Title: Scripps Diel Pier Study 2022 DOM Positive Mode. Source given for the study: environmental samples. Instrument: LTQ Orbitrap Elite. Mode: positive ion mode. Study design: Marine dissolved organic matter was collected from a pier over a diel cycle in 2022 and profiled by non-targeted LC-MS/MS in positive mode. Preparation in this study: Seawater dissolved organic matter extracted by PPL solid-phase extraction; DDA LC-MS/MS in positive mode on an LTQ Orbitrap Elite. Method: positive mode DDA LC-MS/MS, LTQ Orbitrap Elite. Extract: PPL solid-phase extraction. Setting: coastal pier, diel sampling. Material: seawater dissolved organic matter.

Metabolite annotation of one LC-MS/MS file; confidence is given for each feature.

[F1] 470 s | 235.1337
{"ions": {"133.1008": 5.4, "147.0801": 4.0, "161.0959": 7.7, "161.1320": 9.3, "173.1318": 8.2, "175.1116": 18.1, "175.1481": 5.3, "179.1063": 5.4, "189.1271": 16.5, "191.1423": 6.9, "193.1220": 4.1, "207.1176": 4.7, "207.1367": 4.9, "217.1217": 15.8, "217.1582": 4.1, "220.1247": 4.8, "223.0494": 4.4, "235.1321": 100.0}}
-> The ion is C14H19O3+.
Fragment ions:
m/z 133.1008 C10H13+
m/z 147.0801 C10H11O+ (C4H8O2 lost)
m/z 161.0959 C11H13O+ (C3H6O2 lost)
m/z 161.1320 C12H17+ (C2H2O3 lost)
m/z 173.1318 C13H17+ (CH2O3 lost)
m/z 175.1116 C12H15O+ (C2H4O2 lost)
m/z 179.1063 C11H15O2+ (C3H4O lost)
m/z 189.1271 C13H17O+ (CH2O2 lost)
m/z 191.1423 C13H19O+ (CO2 lost)
m/z 193.1220 C12H17O2+ (C2H2O lost)
m/z 207.1367 C13H19O2+ (CO lost)
m/z 217.1217 C14H17O2+ (H2O lost)
m/z 235.1321 C14H19O3+ (precursor)

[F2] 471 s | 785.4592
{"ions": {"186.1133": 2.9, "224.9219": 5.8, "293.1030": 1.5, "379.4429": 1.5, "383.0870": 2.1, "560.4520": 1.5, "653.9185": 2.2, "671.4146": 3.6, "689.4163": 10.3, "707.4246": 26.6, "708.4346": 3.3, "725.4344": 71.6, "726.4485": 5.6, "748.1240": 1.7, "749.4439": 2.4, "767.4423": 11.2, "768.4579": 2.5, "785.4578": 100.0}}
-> Not annotated.

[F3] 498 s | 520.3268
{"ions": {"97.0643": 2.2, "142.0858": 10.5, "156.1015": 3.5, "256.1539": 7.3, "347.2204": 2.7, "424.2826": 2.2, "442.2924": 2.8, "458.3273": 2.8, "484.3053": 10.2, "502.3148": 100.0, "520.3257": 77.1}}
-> Best ion formula, uncertain: C29H46NO7+.
Fragment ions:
m/z 142.0858 C7H12NO2+
m/z 256.1539 C13H22NO4+
m/z 484.3053 C29H42NO5+ (2 H2O lost)
m/z 502.3148 C29H44NO6+ (H2O lost)
m/z 520.3257 C29H46NO7+ (precursor)

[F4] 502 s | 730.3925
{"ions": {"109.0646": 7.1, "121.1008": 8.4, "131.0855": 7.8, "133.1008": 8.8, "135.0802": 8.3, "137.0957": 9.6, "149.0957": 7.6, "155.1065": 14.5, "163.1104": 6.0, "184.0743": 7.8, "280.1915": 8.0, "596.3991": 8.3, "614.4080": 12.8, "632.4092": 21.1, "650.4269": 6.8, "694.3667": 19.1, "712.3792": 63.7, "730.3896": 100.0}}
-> Ion C44H55ClF2N3O2+; neutral C44H54ClF2N3O2, RDBE 18; structure open.
Fragment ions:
m/z 121.1008 C9H13+
m/z 133.1008 C10H13+
m/z 137.0957 C9H13O+
m/z 155.1065 C9H15O2+
m/z 163.1104 C11H15O+
m/z 184.0743 C12H10NO+
m/z 280.1915 C19H24N2+•
m/z 632.4092 C43H53FN2O+•
m/z 650.4269 C43H54F2N3+ (CHClO2 lost)
m/z 694.3667 C44H52ClFN2O2+•
m/z 712.3792 C44H53ClF2N3O+ (H2O lost)
m/z 730.3896 C44H55ClF2N3O2+ (precursor)

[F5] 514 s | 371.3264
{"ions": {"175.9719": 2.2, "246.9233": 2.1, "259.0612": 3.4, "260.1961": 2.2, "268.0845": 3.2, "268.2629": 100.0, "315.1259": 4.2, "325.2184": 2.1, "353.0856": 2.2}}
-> The ion is C21H43N2O3+.
Fragment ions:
m/z 268.2629 C17H34NO+

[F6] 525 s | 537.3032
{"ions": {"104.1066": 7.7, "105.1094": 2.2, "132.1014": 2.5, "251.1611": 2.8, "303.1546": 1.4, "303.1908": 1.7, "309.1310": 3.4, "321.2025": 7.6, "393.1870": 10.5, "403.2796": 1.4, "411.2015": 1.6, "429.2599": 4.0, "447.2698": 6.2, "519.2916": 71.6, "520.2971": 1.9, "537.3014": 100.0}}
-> Likely formula C27H46O9 ([M+Na]+, ion C27H46NaO9+).
Fragment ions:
m/z 321.2025 C17H30NaO4+
m/z 393.1870 C19H30NaO7+
m/z 429.2599 C24H38NaO5+
m/z 447.2698 C24H40NaO6+ (C3H6O3 lost)
m/z 519.2916 C27H44NaO8+ (H2O lost)
m/z 537.3014 C27H46NaO9+ (precursor)

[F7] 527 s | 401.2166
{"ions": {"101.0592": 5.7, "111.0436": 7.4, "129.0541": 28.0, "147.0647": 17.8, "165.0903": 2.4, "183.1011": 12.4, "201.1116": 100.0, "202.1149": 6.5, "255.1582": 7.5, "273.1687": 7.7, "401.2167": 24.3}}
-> The ion is C20H33O8+. Likely class: Carboxylic acids and derivatives.
Fragment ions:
m/z 101.0592 C5H9O2+
m/z 111.0436 C6H7O2+
m/z 129.0541 C6H9O3+
m/z 147.0647 C6H11O4+
m/z 183.1011 C10H15O3+
m/z 201.1116 C10H17O4+
m/z 255.1582 C14H23O4+
m/z 273.1687 C14H25O5+
m/z 401.2167 C20H33O8+ (precursor)

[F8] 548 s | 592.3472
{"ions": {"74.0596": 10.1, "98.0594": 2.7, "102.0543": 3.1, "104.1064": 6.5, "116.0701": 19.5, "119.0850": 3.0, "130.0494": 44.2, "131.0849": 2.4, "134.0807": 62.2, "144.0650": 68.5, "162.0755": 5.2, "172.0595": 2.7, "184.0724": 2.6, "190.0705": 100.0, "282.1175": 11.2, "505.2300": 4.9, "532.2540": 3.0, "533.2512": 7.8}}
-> Level 4: C32H50NO9+.
Fragment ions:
m/z 74.0596 C3H8NO+
m/z 104.1064 C5H14NO+
m/z 116.0701 C5H10NO2+
m/z 130.0494 C5H8NO3+
m/z 134.0807 C5H12NO3+
m/z 144.0650 C6H10NO3+
m/z 162.0755 C6H12NO4+
m/z 190.0705 C7H12NO5+
m/z 282.1175 C10H20NO8+

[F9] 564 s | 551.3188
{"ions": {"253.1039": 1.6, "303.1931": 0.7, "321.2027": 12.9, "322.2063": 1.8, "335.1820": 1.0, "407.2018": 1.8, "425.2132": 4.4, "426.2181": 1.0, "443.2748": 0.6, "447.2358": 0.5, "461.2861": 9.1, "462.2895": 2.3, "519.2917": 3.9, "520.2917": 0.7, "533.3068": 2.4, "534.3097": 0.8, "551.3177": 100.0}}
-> Likely formula C28H48O9 ([M+Na]+, ion C28H48NaO9+).
Fragment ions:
m/z 253.1039 C11H18NaO5+
m/z 303.1931 C17H28NaO3+
m/z 321.2027 C17H30NaO4+
m/z 335.1820 C17H28NaO5+
m/z 407.2018 C20H32NaO7+
m/z 425.2132 C20H34NaO8+
m/z 443.2748 C25H40NaO5+
m/z 461.2861 C25H42NaO6+ (C3H6O3 lost)
m/z 519.2917 C27H44NaO8+ (CH4O lost)
m/z 533.3068 C28H46NaO8+ (H2O lost)
m/z 551.3177 C28H48NaO9+ (precursor)

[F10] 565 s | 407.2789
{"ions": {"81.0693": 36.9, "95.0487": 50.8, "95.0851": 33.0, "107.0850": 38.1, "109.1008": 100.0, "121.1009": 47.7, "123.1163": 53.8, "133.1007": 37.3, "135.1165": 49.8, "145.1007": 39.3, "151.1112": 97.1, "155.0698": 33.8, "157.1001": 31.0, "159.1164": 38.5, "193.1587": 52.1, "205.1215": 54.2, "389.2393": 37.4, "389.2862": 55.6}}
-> The ion is C24H39O5+.
Fragment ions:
m/z 81.0693 C6H9+
m/z 95.0487 C6H7O+
m/z 95.0851 C7H11+
m/z 107.0850 C8H11+
m/z 109.1008 C8H13+
m/z 121.1009 C9H13+
m/z 123.1163 C9H15+
m/z 133.1007 C10H13+
m/z 135.1165 C10H15+
m/z 145.1007 C11H13+
m/z 151.1112 C10H15O+
m/z 155.0698 C8H11O3+
m/z 157.1001 C12H13+
m/z 159.1164 C12H15+
m/z 193.1587 C13H21O+
m/z 205.1215 C13H17O2+

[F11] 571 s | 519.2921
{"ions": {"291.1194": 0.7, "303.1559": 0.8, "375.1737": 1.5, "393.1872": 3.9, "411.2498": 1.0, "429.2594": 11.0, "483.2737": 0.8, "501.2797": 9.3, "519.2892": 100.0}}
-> Likely formula C27H44O8 ([M+Na]+, ion C27H44NaO8+).
Fragment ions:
m/z 291.1194 C14H20NaO5+
m/z 303.1559 C16H24NaO4+
m/z 393.1872 C19H30NaO7+
m/z 429.2594 C24H38NaO5+ (C3H6O3 lost)
m/z 501.2797 C27H42NaO7+ (H2O lost)
m/z 519.2892 C27H44NaO8+ (precursor)

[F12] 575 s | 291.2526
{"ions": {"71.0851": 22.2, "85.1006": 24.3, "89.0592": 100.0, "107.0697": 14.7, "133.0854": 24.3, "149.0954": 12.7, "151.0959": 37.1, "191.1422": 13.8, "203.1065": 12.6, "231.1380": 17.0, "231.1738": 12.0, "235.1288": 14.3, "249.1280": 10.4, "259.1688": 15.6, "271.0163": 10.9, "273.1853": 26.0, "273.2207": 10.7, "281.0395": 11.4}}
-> The ion is C16H35O4+.
Possible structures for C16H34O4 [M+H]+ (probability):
2-[2-(2-decoxyethoxy)ethoxy]ethanol, CCCCCCCCCCOCCOCCOCCO: 0.38
2-[2-[2-(3-methylnonoxy)ethoxy]ethoxy]ethanol, CCCCCCC(C)CCOCCOCCOCCO: 0.06
2-[2-[2-(7-methylnonoxy)ethoxy]ethoxy]ethanol, CCC(C)CCCCCCOCCOCCOCCO: 0.06
2-[2-[2-(6-methylnonoxy)ethoxy]ethoxy]ethanol, CCCC(C)CCCCCOCCOCCOCCO: 0.05
2-[2-[2-(2-methylnonoxy)ethoxy]ethoxy]ethanol, CCCCCCCC(C)COCCOCCOCCO: 0.04
not listed: 0.41
Fragment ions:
m/z 71.0851 C5H11+
m/z 85.1006 C6H13+
m/z 107.0697 C4H11O3+
m/z 151.0959 C6H15O4+

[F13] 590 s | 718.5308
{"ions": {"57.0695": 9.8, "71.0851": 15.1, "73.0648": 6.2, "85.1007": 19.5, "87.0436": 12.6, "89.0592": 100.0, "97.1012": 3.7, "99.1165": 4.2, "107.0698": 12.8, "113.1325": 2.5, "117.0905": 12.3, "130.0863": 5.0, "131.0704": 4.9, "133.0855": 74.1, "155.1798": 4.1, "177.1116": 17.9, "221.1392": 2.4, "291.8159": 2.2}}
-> Likely formula C35H72O13 ([M+NH4]+, ion C35H76NO13+). Likely class: Organooxygen compounds.
Possible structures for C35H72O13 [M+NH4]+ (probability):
CCCCCCCCCCCOCCOCCOCCOCCOCCOCCOCCOCCOCCOCCOCCOCCO: 0.48
not listed: 0.52
Fragment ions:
m/z 57.0695 C4H9+
m/z 71.0851 C5H11+
m/z 73.0648 C4H9O+
m/z 85.1007 C6H13+
m/z 87.0436 C4H7O2+
m/z 89.0592 C4H9O2+
m/z 99.1165 C7H15+
m/z 107.0698 C4H11O3+
m/z 117.0905 C6H13O2+
m/z 131.0704 C6H11O3+
m/z 133.0855 C6H13O3+
m/z 155.1798 C11H23+
m/z 177.1116 C8H17O4+

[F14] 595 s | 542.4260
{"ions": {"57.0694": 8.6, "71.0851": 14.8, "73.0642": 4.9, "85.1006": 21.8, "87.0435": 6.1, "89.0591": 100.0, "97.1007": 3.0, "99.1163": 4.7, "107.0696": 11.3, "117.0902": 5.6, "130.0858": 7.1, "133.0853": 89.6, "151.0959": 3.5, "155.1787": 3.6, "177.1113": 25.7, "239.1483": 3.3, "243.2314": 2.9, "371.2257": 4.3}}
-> The ion is C27H60NO9+.
Fragment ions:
m/z 57.0694 C4H9+
m/z 71.0851 C5H11+
m/z 73.0642 C4H9O+
m/z 85.1006 C6H13+
m/z 87.0435 C4H7O2+
m/z 89.0591 C4H9O2+
m/z 99.1163 C7H15+
m/z 107.0696 C4H11O3+
m/z 117.0902 C6H13O2+
m/z 133.0853 C6H13O3+
m/z 177.1113 C8H17O4+
m/z 371.2257 C16H35O9+

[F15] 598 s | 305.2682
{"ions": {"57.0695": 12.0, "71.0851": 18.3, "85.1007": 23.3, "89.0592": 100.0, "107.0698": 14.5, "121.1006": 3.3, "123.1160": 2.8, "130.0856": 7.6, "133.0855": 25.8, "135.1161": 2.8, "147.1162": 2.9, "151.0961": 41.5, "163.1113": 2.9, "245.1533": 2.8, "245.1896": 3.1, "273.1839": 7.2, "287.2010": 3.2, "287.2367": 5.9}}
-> Likely formula C17H36O4 ([M+H]+, ion C17H37O4+).
Possible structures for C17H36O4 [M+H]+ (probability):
2-[2-(2-undecoxyethoxy)ethoxy]ethanol, CCCCCCCCCCCOCCOCCOCCO: 0.44
not listed: 0.56
Fragment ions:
m/z 57.0695 C4H9+
m/z 71.0851 C5H11+
m/z 85.1007 C6H13+
m/z 107.0698 C4H11O3+
m/z 151.0961 C6H15O4+

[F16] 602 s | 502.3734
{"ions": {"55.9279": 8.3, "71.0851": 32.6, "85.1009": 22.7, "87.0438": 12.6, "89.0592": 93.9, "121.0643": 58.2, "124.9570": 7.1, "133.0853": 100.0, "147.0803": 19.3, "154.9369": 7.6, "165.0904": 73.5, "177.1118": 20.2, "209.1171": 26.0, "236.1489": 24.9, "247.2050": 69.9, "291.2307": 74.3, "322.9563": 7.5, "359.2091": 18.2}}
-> The ion is C27H52NO7+.
Fragment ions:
m/z 71.0851 C5H11+
m/z 85.1009 C6H13+
m/z 87.0438 C4H7O2+
m/z 121.0643 C8H9O+
m/z 147.0803 C10H11O+
m/z 165.0904 C10H13O2+
m/z 209.1171 C12H17O3+
m/z 236.1489 C10H22NO5+
m/z 247.2050 C17H27O+

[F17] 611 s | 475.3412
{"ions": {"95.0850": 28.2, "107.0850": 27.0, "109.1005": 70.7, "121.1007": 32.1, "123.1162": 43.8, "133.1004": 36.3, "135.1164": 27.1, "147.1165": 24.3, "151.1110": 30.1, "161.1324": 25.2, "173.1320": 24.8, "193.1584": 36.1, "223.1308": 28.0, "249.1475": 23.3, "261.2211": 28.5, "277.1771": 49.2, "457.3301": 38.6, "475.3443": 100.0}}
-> The ion is C29H47O5+.
Fragment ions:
m/z 95.0850 C7H11+
m/z 107.0850 C8H11+
m/z 109.1005 C8H13+
m/z 121.1007 C9H13+
m/z 123.1162 C9H15+
m/z 133.1004 C10H13+
m/z 135.1164 C10H15+
m/z 147.1165 C11H15+
m/z 151.1110 C10H15O+
m/z 161.1324 C12H17+
m/z 173.1320 C13H17+
m/z 193.1584 C13H21O+
m/z 249.1475 C15H21O3+
m/z 261.2211 C18H29O+
m/z 457.3301 C29H45O4+ (H2O lost)
m/z 475.3443 C29H47O5+ (precursor)

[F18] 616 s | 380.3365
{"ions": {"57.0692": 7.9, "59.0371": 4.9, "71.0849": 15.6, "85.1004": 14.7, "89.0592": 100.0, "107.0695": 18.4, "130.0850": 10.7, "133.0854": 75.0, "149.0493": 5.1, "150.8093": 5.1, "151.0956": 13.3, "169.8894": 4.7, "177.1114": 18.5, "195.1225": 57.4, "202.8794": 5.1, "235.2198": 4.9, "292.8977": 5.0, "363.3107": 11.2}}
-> 3,6,9,12-Tetraoxatetracosan-1-ol, CCCCCCCCCCCCOCCOCCOCCOCCO or a close isomer (C20H42O5, [M+NH4]+). Likely class: Organooxygen compounds.
Possible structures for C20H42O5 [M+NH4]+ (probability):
3,6,9,12-Tetraoxatetracosan-1-ol, CCCCCCCCCCCCOCCOCCOCCOCCO: 0.47
2-[2-[2-[2-(5-methylundecoxy)ethoxy]ethoxy]ethoxy]ethanol, CCCCCCC(C)CCCCOCCOCCOCCOCCO: 0.05
not listed: 0.48
Fragment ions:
m/z 57.0692 C4H9+
m/z 71.0849 C5H11+
m/z 85.1004 C6H13+
m/z 107.0695 C4H11O3+
m/z 151.0956 C6H15O4+
m/z 195.1225 C8H19O5+

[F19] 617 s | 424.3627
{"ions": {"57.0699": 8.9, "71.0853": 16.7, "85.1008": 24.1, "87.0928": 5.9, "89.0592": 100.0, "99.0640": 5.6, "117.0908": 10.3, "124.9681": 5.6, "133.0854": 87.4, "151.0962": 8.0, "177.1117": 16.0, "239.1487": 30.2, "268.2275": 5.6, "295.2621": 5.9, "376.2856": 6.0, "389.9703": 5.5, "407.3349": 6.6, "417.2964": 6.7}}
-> Laureth-5, CCCCCCCCCCCCOCCOCCOCCOCCOCCO or a close isomer (C22H46O6, [M+NH4]+).
Possible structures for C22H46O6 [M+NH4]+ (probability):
Laureth-5, CCCCCCCCCCCCOCCOCCOCCOCCOCCO: 0.33
CCCCCC(C)CCCCCOCCOCCOCCOCCOCCO: 0.07
CCCCCCCCC(C)CCOCCOCCOCCOCCOCCO: 0.06
CCCCCCC(C)CCCCOCCOCCOCCOCCOCCO: 0.03
not listed: 0.51
Fragment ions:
m/z 57.0699 C4H9+
m/z 71.0853 C5H11+
m/z 85.1008 C6H13+
m/z 117.0908 C6H13O2+
m/z 151.0962 C6H15O4+
m/z 239.1487 C10H23O6+
m/z 295.2621 C19H35O2+
m/z 407.3349 C22H47O6+ (NH3 lost)

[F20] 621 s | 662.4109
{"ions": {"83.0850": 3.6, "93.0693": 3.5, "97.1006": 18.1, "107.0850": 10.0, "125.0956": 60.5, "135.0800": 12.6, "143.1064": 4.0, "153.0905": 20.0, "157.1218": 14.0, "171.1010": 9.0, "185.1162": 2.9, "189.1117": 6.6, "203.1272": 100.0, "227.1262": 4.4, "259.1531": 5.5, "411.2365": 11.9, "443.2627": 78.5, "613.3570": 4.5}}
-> Likely formula C33H56O12 ([M+NH4]+, ion C33H60NO12+).
Possible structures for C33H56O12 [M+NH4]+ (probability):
COC(=O)CCCCCCCC(=O)OCC(COC(=O)CCCCCCCC(=O)OC)OC(=O)CCCCCCCC(=O)OC (in silico): 0.17
not listed: 0.83
Fragment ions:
m/z 97.1006 C7H13+
m/z 107.0850 C8H11+
m/z 125.0956 C8H13O+
m/z 135.0800 C9H11O+
m/z 143.1064 C8H15O2+
m/z 153.0905 C9H13O2+
m/z 157.1218 C9H17O2+
m/z 171.1010 C9H15O3+
m/z 189.1117 C9H17O4+
m/z 203.1272 C10H19O4+
m/z 227.1262 C12H19O4+
m/z 259.1531 C13H23O5+
m/z 411.2365 C22H35O7+
m/z 443.2627 C23H39O8+
m/z 613.3570 C32H53O11+ (CH7NO lost)

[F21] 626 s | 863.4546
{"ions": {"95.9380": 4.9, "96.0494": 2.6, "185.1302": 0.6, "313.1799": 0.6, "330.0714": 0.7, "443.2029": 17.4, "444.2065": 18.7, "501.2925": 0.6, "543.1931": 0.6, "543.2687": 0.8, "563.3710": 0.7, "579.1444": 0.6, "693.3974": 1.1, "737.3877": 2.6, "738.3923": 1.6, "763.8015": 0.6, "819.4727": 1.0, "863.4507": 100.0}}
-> Likely formula C47H68O13 ([M+Na]+, ion C47H68NaO13+). This ion alone may not settle the call.
Fragment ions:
m/z 443.2029 C23H32NaO7+
m/z 444.2065 C32H28O2+•
m/z 543.2687 C32H40NaO6+
m/z 737.3877 C42H57O11+
m/z 863.4507 C47H68NaO13+ (precursor)

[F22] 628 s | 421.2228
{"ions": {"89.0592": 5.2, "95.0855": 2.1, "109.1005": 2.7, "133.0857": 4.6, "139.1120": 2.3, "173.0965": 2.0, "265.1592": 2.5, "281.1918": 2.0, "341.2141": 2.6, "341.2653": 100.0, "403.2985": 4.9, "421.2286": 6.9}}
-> Likely formula C18H38O7S ([M+Na]+, ion C18H38NaO7S+).
Possible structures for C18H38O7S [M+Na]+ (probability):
2-[2-(2-dodecoxyethoxy)ethoxy]ethyl hydrogen sulfate, CCCCCCCCCCCCOCCOCCOCCOS(=O)(=O)O: 0.28
not listed: 0.72
Fragment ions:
m/z 89.0592 C4H9O2+
m/z 133.0857 C6H13O3+
m/z 341.2653 C18H38NaO4+ (SO3 lost)

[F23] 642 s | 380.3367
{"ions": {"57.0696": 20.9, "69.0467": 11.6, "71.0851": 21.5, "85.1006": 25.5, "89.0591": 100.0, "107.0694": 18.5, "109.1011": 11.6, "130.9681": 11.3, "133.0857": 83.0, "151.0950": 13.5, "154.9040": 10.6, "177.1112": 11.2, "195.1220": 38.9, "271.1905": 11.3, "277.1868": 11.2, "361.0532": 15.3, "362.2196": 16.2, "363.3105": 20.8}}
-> 3,6,9,12-Tetraoxatetracosan-1-ol, CCCCCCCCCCCCOCCOCCOCCOCCO or a close isomer (C20H42O5, [M+NH4]+). Likely class: Organooxygen compounds.
Possible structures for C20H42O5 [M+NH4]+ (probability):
3,6,9,12-Tetraoxatetracosan-1-ol, CCCCCCCCCCCCOCCOCCOCCOCCO: 0.38
2-[2-[2-[2-(5-methylundecoxy)ethoxy]ethoxy]ethoxy]ethanol, CCCCCCC(C)CCCCOCCOCCOCCOCCO: 0.05
not listed: 0.57
Fragment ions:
m/z 57.0696 C4H9+
m/z 71.0851 C5H11+
m/z 85.1006 C6H13+
m/z 107.0694 C4H11O3+
m/z 109.1011 C8H13+
m/z 151.0950 C6H15O4+
m/z 195.1220 C8H19O5+
m/z 363.3105 C20H43O5+ (NH3 lost)

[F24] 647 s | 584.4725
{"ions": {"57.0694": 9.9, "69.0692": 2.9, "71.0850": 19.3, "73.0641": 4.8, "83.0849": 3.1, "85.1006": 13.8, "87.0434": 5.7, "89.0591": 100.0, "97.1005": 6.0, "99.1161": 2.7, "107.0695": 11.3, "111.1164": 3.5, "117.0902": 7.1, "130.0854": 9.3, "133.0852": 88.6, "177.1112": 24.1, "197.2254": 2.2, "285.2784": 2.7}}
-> The ion is C30H66NO9+. Likely class: Organooxygen compounds.
Fragment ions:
m/z 57.0694 C4H9+
m/z 71.0850 C5H11+
m/z 73.0641 C4H9O+
m/z 85.1006 C6H13+
m/z 87.0434 C4H7O2+
m/z 89.0591 C4H9O2+
m/z 97.1005 C7H13+
m/z 107.0695 C4H11O3+
m/z 117.0902 C6H13O2+
m/z 133.0852 C6H13O3+
m/z 177.1112 C8H17O4+

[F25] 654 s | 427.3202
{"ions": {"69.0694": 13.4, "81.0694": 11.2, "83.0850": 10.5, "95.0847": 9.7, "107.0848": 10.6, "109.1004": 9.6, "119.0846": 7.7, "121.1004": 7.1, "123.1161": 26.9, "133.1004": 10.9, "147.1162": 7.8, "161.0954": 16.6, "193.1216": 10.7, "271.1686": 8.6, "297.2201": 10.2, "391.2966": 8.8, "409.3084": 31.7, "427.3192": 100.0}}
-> The ion is C28H43O3+.
Fragment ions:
m/z 69.0694 C5H9+
m/z 81.0694 C6H9+
m/z 83.0850 C6H11+
m/z 95.0847 C7H11+
m/z 107.0848 C8H11+
m/z 109.1004 C8H13+
m/z 119.0846 C9H11+
m/z 121.1004 C9H13+
m/z 123.1161 C9H15+
m/z 133.1004 C10H13+
m/z 147.1162 C11H15+
m/z 161.0954 C11H13O+
m/z 193.1216 C12H17O2+
m/z 271.1686 C18H23O2+
m/z 297.2201 C21H29O+
m/z 391.2966 C28H39O+ (2 H2O lost)
m/z 409.3084 C28H41O2+ (H2O lost)
m/z 427.3192 C28H43O3+ (precursor)

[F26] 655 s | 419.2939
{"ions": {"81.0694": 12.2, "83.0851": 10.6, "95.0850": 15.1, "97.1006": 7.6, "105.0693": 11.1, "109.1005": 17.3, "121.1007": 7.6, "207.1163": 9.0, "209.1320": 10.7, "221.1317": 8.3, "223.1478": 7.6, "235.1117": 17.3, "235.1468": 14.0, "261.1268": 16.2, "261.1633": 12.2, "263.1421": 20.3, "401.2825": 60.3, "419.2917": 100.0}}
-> The ion is C29H39O2+.
Fragment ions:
m/z 81.0694 C6H9+
m/z 83.0851 C6H11+
m/z 95.0850 C7H11+
m/z 97.1006 C7H13+
m/z 105.0693 C8H9+
m/z 109.1005 C8H13+
m/z 121.1007 C9H13+
m/z 207.1163 C16H15+
m/z 209.1320 C16H17+
m/z 221.1317 C17H17+
m/z 223.1478 C17H19+
m/z 235.1117 C17H15O+
m/z 235.1468 C18H19+
m/z 261.1268 C19H17O+
m/z 261.1633 C20H21+
m/z 263.1421 C19H19O+
m/z 401.2825 C29H37O+ (H2O lost)
m/z 419.2917 C29H39O2+ (precursor)

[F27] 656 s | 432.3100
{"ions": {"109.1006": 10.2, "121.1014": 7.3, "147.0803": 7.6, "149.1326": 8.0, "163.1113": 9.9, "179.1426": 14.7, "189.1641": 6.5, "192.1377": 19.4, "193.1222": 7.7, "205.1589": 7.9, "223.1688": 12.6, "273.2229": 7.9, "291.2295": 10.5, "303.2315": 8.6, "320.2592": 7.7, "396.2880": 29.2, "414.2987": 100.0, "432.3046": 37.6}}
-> The ion is C26H42NO4+.
Fragment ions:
m/z 109.1006 C8H13+
m/z 121.1014 C9H13+
m/z 147.0803 C10H11O+
m/z 149.1326 C11H17+
m/z 163.1113 C11H15O+
m/z 179.1426 C12H19O+
m/z 192.1377 C12H18NO+
m/z 193.1222 C12H17O2+
m/z 205.1589 C14H21O+
m/z 223.1688 C14H23O2+
m/z 303.2315 C20H31O2+
m/z 396.2880 C26H38NO2+ (2 H2O lost)
m/z 414.2987 C26H40NO3+ (H2O lost)
m/z 432.3046 C26H42NO4+ (precursor)

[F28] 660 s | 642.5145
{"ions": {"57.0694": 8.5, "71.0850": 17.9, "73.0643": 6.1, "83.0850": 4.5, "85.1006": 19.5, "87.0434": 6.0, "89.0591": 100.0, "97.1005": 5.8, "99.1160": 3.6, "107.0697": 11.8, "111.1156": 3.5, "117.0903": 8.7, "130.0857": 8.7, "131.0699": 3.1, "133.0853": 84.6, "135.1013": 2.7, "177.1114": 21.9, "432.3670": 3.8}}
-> The ion is C33H72NO10+. Likely class: Organooxygen compounds.
Fragment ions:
m/z 57.0694 C4H9+
m/z 71.0850 C5H11+
m/z 73.0643 C4H9O+
m/z 83.0850 C6H11+
m/z 85.1006 C6H13+
m/z 87.0434 C4H7O2+
m/z 89.0591 C4H9O2+
m/z 97.1005 C7H13+
m/z 107.0697 C4H11O3+
m/z 117.0903 C6H13O2+
m/z 133.0853 C6H13O3+
m/z 177.1114 C8H17O4+

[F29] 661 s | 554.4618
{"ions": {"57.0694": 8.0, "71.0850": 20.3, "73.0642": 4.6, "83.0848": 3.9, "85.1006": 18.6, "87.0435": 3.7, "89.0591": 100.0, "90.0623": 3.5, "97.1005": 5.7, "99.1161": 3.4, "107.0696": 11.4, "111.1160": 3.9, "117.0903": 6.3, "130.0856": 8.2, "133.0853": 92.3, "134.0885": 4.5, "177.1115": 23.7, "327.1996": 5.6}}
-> The ion is C29H64NO8+.
Fragment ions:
m/z 57.0694 C4H9+
m/z 71.0850 C5H11+
m/z 73.0642 C4H9O+
m/z 85.1006 C6H13+
m/z 97.1005 C7H13+
m/z 107.0696 C4H11O3+
m/z 117.0903 C6H13O2+
m/z 327.1996 C14H31O8+
